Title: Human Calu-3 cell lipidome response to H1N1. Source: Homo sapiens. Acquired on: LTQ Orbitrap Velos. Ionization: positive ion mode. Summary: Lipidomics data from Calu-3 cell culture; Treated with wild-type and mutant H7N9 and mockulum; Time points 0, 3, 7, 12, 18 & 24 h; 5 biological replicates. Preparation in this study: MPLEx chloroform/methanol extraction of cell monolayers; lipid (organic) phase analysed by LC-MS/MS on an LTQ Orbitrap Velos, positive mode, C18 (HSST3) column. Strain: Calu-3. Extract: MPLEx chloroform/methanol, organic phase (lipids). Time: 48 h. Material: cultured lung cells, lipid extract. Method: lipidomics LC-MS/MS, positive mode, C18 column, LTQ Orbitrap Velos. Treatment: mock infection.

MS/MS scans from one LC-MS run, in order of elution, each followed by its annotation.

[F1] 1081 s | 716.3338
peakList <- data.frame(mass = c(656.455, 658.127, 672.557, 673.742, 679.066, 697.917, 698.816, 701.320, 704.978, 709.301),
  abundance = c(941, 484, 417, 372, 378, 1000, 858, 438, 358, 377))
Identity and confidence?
Not annotated.

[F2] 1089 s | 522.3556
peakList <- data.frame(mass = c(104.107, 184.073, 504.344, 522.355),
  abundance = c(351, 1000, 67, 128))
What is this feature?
Level 3: LPC 18:1 | C26H52NO7P | [M+H]+.
Peaks: 522.355: C26H53NO7P+ (precursor) | 504.344: C26H51NO6P+ | 184.073: C5H15NO4P+ | 104.107: C5H14NO+

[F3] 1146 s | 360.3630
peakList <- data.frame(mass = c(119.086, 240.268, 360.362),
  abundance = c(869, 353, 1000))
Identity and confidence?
The ion is C25H46N+. Class: Benzene and substituted derivatives. (p = 1.00).
Peaks: 360.362: C25H46N+ (precursor) | 240.268: C16H34N+ | 119.086: C9H11+
